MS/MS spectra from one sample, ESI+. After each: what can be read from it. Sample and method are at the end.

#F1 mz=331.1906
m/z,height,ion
215.1068,10000,C14H15O2+
285.1848,6226,C19H25O2+
267.1747,5571,C19H23O+
225.1289,3525,
197.0965,3496,C14H13O+
191.1075,3333,C12H15O2+
243.1376,2520,C16H19O2+
229.1229,1985,C15H17O2+
173.0603,1777,C11H9O2+
286.1868,1536,
216.1109,1351,
268.1773,1199,
205.1237,1179,
211.1117,1089,C15H15O+
187.0745,1039,
203.1057,1039,
183.0808,823,C13H11O+
313.1812,798,C20H25O3+
244.1414,795,
230.1240,716,
145.0631,682,
217.1183,679,
197.1332,665,C15H17+
245.1556,542,
331.1878,536,precursor
261.1135,522,
185.0997,503,
239.1782,472,
Assignment: Level 3: C20H26O4 | [M+H]+ | carnosol or isomer | CC(C)c1cc2c(c(O)c1O)C13CCCC(C)(C)C1CC2OC3=O. tR 406 s.

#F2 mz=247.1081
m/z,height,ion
159.0918,10000,C10H11N2+ tryptophan immonium
146.0602,6260,C9H8NO+
132.0817,4143,C9H10N+ (*Cc1c[nH]c2ccccc12)
130.0645,3721,C9H8N+ indolylmethyl (quinolinium)
170.0596,3325,C11H8NO+
188.0700,3081,C11H10NO2+ (*C(Cc1c[nH]c2ccccc12)C(=O)O)
118.0658,2174,C8H8N+ (*c1c[nH]c2ccccc12)
144.0809,1986,C10H10N+
142.0652,1909,C10H8N+
143.0718,1074,
147.0628,1014,
169.0764,950,C11H9N2+
117.0554,757,C5H9O3+
160.0773,732,
115.0544,693,C9H7+
186.0890,651,
160.0966,535,
158.0834,505,
145.0862,484,
119.0729,437,
133.0828,415,
184.0750,415,C12H10NO+
120.9742,377,
201.1031,351,C12H13N2O+
184.9904,342,
91.0537,338,
Assignment: [M+H]+, C13H14N2O3, c1cccc2[nH]cc(CC(NC(C)=O)C(=O)O)c12, N-Acetyltryptophan [level 2] Regioisomers cannot be ruled out by MS2. tR 239 s.

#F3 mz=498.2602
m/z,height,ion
177.0547,10000,C10H9O3+
234.1128,3821,C13H16NO3+
322.2128,2869,C17H28N3O3+
481.2328,1647,C27H33N2O6+
145.0294,1639,C9H5O2+
498.2594,1581,precursor
178.0585,1145,
248.1289,941,C14H18NO3+
323.2154,712,
305.1878,656,
235.1156,616,
482.2389,510,
179.0596,421,
146.1649,403,C7H20N3+
347.1982,252,
348.1910,233,
129.1412,206,
Assignment: Composition C27H36N3O6+; not identified further. (p = 1.00). tR 252 s.

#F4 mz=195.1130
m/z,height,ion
149.1072,10000,C9H13N2+
123.0915,2854,C7H11N2+
122.0840,2195,C7H10N2+•
121.0769,1666,C7H9N2+
135.0923,1382,C8H11N2+
107.0600,1079,C6H7N2+
136.0993,803,
150.1109,646,
135.0438,486,C8H7O2+
195.1133,428,precursor
139.0884,404,
80.0501,339,
177.1022,326,
108.0694,305,
124.0925,232,
133.0763,220,
Assignment: Likely formula C10H14N2O2 ([M+H]+, ion C10H15N2O2+). (p = 0.96). tR 218 s.
Chance of each structure for C10H14N2O2 [M+H]+: 4-(5,6-dimethylpyrazin-2-yl)butanoic acid, Cc1ncc(CCCC(=O)O)nc1C (0.10); Cc1cnc(C)c(CCCC(=O)O)n1 (in silico) (0.07); Cc1cnc(CCCC(=O)O)c(C)n1 (in silico) (0.04); something else (0.79)

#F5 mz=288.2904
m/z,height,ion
242.2483,10000,C15H32NO+
288.2904,6953,precursor
88.0765,3433,
106.0860,2402,
118.0858,773,
243.2516,686,
272.2593,603,C16H34NO2+
228.2309,533,
210.2232,481,
74.0617,415,
85.1037,415,
110.0700,389,
122.0825,367,
102.0936,332,
Assignment: Composition C17H38NO2+; not identified further. Class: Fatty Acyls. (p = 0.98). tR 359 s.

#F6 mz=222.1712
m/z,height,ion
163.1234,10000,C10H15N2+
121.0755,1721,C7H9N2+
122.0842,1127,C7H10N2+•
164.1258,887,
139.0871,345,
Assignment: Likely formula C11H19N5 ([M+H]+, ion C11H20N5+). Class: Diazines. (p = 0.99). tR 194 s.

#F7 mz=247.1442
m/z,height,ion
146.0600,10000,C9H8NO+
118.0654,4050,C8H8N+
188.0710,3804,C11H10NO2+
144.0806,3525,C10H10N+
143.0723,1456,C10H9N+•
147.0647,1310,
170.0605,984,C11H8NO+
142.0649,806,C10H8N+
117.0678,600,
160.0745,523,
145.0857,504,
119.0676,488,
115.0546,371,
91.0568,331,
156.0790,320,
149.0116,208,
Assignment: Composition C14H19N2O2+; not identified further. (p = 1.00). tR 157 s.

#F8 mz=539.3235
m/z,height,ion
539.3242,10000,precursor
191.0707,5459,C11H11O3+
129.1389,4651,C7H17N2+
319.2028,3372,C18H27N2O3+
147.0437,3342,C9H7O2+
248.1295,2556,C14H18NO3+
393.2878,2267,
375.2426,1959,C25H31N2O+
275.1757,1633,C16H23N2O2+
155.1184,1572,C8H15N2O+
192.0732,1130,
204.1037,995,
249.1336,995,
229.2066,989,
360.2277,903,C20H30N3O3+
112.1118,811,C7H14N+
247.1437,762,C14H19N2O2+
465.2413,756,
320.2089,663,
148.0478,657,
Assignment: Likely formula C30H42N4O5 ([M+H]+, ion C30H43N4O5+). (p = 0.98). tR 227 s.
Chance of each structure for C30H42N4O5 [M+H]+: COc1ccc(C=CC(=O)N2CCCCNCCCNC(c3ccc(O)cc3)CC(=O)NCCC2)cc1OC (in silico) (0.13); something else (0.87)

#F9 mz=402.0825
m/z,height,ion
147.0444,10000,C9H7O2+
279.0494,3218,C13H11O7+
148.0456,1043,
119.0493,862,C8H7O+
124.0394,745,C6H6NO2+
280.0560,496,
133.9709,240,
Assignment: Composition C19H16NO9+; not identified further. Class: Carboxylic acids and derivatives. (p = 0.98). tR 202 s.

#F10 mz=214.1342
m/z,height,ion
214.1338,10000,precursor
197.1079,6831,C13H13N2+
155.0862,1375,C12H11+
144.0803,1111,C10H10N+
180.0790,967,
153.0694,953,C12H9+
170.0967,925,C12H12N+
143.0714,842,
172.0851,796,
172.1119,726,C12H14N+
117.0727,458,
198.1119,449,
130.0681,444,
157.0887,444,
156.0784,403,
84.9604,398,
154.0725,384,
Assignment: Likely formula C13H15N3 ([M+H]+, ion C13H16N3+). (p = 0.99). tR 258 s.

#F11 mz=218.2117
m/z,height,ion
218.2108,10000,precursor
200.2016,2546,C12H26NO+
88.0768,2534,C4H10NO+
174.1854,1197,C10H24NO+
70.0660,589,C4H8N+
151.9369,534,
Assignment: Likely formula C12H27NO2 ([M+H]+, ion C12H28NO2+). (p = 0.91). tR 262 s.
Chance of each structure: 2-[2-hydroxyethyl(octyl)amino]ethanol, CCCCCCCCN(CCO)CCO as [M+H]+ (0.33); Dodecanoic acid, CCCCCCCCCCCC(=O)O as [M+NH4]+ (0.10); something else (0.57)

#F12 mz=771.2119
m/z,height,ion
207.0653,10000,C11H11O4+
175.0388,1375,C10H7O3+
705.1828,1361,C36H33O15+
369.1129,1212,C24H17O4+
208.0680,1100,
735.1878,1091,
367.0805,885,
615.1573,812,C26H31O17+
651.1635,803,
283.0560,782,
706.1865,717,
385.0988,627,C13H21O13+
147.0440,623,C9H7O2+
337.0717,593,C19H13O6+
427.0947,550,C11H23O17+
391.0844,546,
463.1212,515,
531.1311,494,C29H23O10+
249.0771,477,C13H13O5+
681.1811,477,C34H33O15+
754.2009,447,
652.1783,417,
307.0541,408,
586.1575,391,
161.0594,382,
295.0649,378,
445.0928,374,
585.1354,370,
Assignment: Composition C37H39O18+; not identified further. (p = 1.00). tR 249 s.

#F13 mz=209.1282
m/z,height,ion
163.1227,10000,C10H15N2+
137.1074,5322,C8H13N2+
147.0911,4375,C9H11N2+
121.0756,3203,C7H9N2+
148.1005,2546,C9H12N2+•
149.1052,1670,
150.1157,1664,C9H14N2+•
165.1034,1500,C9H13N2O+
136.0971,1362,
164.1261,1146,
122.0821,917,
191.1202,891,
84.9619,760,
209.1272,589,precursor
132.0727,563,
133.0763,537,C8H9N2+
138.1113,524,
134.0807,498,
Assignment: Composition C11H17N2O2+; not identified further. (p = 0.99). tR 247 s.

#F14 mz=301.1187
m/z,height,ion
195.0917,10000,C13H11N2+
241.0967,1616,C14H13N2O2+
196.0954,1478,
269.0915,1470,C15H13N2O3+
287.1055,1439,
168.0803,821,C12H10N+
182.0310,766,
259.1085,766,C14H15N2O3+
150.0418,690,
213.1037,673,
178.0653,583,C13H8N+
103.0546,446,C8H7+
167.0697,382,
169.0745,359,
270.0945,341,
104.0357,259,
223.0857,248,
288.1025,232,
179.0720,226,
Assignment: Likely formula C16H16N2O4 ([M+H]+, ion C16H17N2O4+). (p = 0.99). tR 284 s.
Chance of each structure for C16H16N2O4 [M+H]+: COC(=O)c1ccc(NC(Cc2ccccc2)C(=O)O)cn1 (in silico) (0.22); something else (0.78)

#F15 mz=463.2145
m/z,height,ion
463.2143,10000,precursor
177.0530,1086,C8H7N3O2+•
124.0402,833,C6H6NO2+
461.2233,546,
147.0419,513,C7H8NaO2+
Assignment: Tiospirone, O=C1CC2(CCCC2)CC(=O)N1CCCCN1CCN(c2nsc3ccccc23)CC1; C24H32N4O2S, [M+Na]+. No standard was run. (p = 0.96). tR 240 s.
Chance of each structure for C24H32N4O2S [M+Na]+: Tiospirone, O=C1CC2(CCCC2)CC(=O)N1CCCCN1CCN(c2nsc3ccccc23)CC1 (0.96); something else (0.04)

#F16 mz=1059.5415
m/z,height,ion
231.0870,10000,C10H15O6+
111.0436,6357,C6H7O2+
171.0658,4028,C8H11O4+
232.0913,1959,
153.0557,1270,C8H9O3+
83.0490,1096,C5H7O+
233.0891,731,
437.3422,662,C30H45O2+
455.3513,657,C30H47O3+
453.3418,502,C23H49O8+
141.0173,470,
172.0708,452,
129.0538,420,
685.4236,393,
127.0392,384,
Assignment: Likely formula C52H82O22 ([M+H]+, ion C52H83O22+). (p = 0.96). tR 327 s.
Chance of each structure for C52H82O22 [M+H]+: CC(=O)OC1C(C)OC(OC2C(O)C3(C)CCC4(C)C(=CCC5C6(C)CCC(OC7OC(C(=O)O)C(O)C(O)C7OC7OC(CO)C(O)C(O)C7O)C(C)(CO)C6CCC54C)C3CC2(C)CO)C(OC(C)=O)C1O (in silico) (0.11); something else (0.89)

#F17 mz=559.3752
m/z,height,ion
186.0916,10000,C12H12NO+
166.0859,9321,C9H12NO2+
120.0807,8384,C8H10N+
130.0504,6509,C5H8NO3+
335.1661,3513,
232.0967,3022,C13H14NO3+
295.1296,2898,C14H19N2O5+
277.1181,2424,C14H17N2O4+
84.0436,1609,C4H6NO+
231.1155,1508,
278.1059,1224,C17H14N2O2+•
121.0834,1201,
557.3677,958,
187.0979,887,
265.2556,846,
263.2313,810,
167.0903,804,
336.1704,798,
394.2893,787,
377.2646,763,C18H37N2O6+
149.0622,715,
337.2727,692,
131.0488,686,C9H7O+
149.1300,609,
245.2262,585,C18H29+
334.1744,574,
151.1463,532,
249.1221,485,
Assignment: Likely formula C32H50N2O6 ([M+H]+, ion C32H51N2O6+). Class: Carboxylic acids and derivatives. (p = 0.95). tR 493 s.
Chance of each structure for C32H50N2O6 [M+H]+: CCCCCCCCC=CCCCCCCCC(=O)NC(CCC(=O)NC(Cc1ccccc1)C(=O)O)C(=O)O (in silico) (0.22); something else (0.78)

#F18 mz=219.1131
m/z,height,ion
173.1075,10000,C11H13N2+
201.1026,7710,C12H13N2O+
159.0911,2676,C10H11N2+
121.0755,2415,C7H9N2+
158.0838,1885,C10H10N2+•
174.1124,922,
132.0797,866,
157.0760,784,C10H9N2+
202.1062,667,
147.0911,649,C9H11N2+
107.0607,648,C6H7N2+
122.0823,628,
117.0578,619,
145.0764,591,C9H9N2+
185.0724,561,
131.0727,542,
80.0497,536,C5H6N+
171.0927,481,C11H11N2+
183.0919,474,C12H11N2+
160.0984,463,
172.0997,463,
219.1152,450,precursor
160.0769,406,C10H10NO+
120.0836,382,
146.0854,349,
123.0913,330,
130.0654,310,
161.1052,309,
Assignment: Likely formula C12H14N2O2 ([M+H]+, ion C12H15N2O2+). (p = 0.99). tR 238 s.
Chance of each structure for C12H14N2O2 [M+H]+: [5-[(3,6-dimethylpyrazin-2-yl)methyl]furan-2-yl]methanol, Cc1cnc(C)c(Cc2ccc(CO)o2)n1 (0.06); [5-[(3,5-dimethylpyrazin-2-yl)methyl]furan-2-yl]methanol, Cc1cnc(Cc2ccc(CO)o2)c(C)n1 (0.05); something else (0.89)

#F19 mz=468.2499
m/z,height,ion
177.0547,10000,C10H9O3+
147.0444,7246,C9H7O2+
204.1021,5864,C12H14NO2+
322.2141,3572,C19H30O4+•
451.2245,3157,C26H31N2O5+
468.2495,2722,precursor
248.1272,1962,
145.0286,1790,C9H5O2+
148.0486,1171,
178.0592,1165,
292.2028,1094,C16H26N3O2+
452.2253,1049,
205.1048,887,
305.1862,682,C17H25N2O3+
323.2171,676,
234.1136,654,C13H16NO3+
275.1744,623,
119.0506,418,
129.1388,392,
249.1322,362,
450.2373,343,
304.2030,283,
146.0319,269,
172.1458,245,
149.0603,219,
117.0345,201,
Assignment: Composition C26H34N3O5+; not identified further. (p = 1.00). tR 249 s.

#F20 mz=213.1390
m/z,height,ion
122.0841,10000,C7H10N2+•
213.1389,2842,precursor
121.0765,1484,C7H9N2+
123.0866,550,
135.0910,381,
107.0598,363,
197.1099,266,
91.0540,215,
Assignment: Likely formula C14H16N2 ([M+H]+, ion C14H17N2+). (p = 1.00). tR 351 s.
Chance of each structure for C14H16N2 [M+H]+: 3,5-dimethyl-2-(2-phenylethyl)pyrazine, Cc1cnc(CCc2ccccc2)c(C)n1 (0.09); 2,5-dimethyl-3-(2-phenylethyl)pyrazine, Cc1cnc(C)c(CCc2ccccc2)n1 (in silico) (0.03); something else (0.88)

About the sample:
Source given for the study: food metagenome
Instrument: maXis
Preparation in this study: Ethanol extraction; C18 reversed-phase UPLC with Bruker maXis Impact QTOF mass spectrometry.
Extract: ethanol
Material: food
Method: C18 RP-UPLC, Bruker maXis Impact QTOF
Dataset: ONR - Human Diet - QTOF
Tags: food
MassIVE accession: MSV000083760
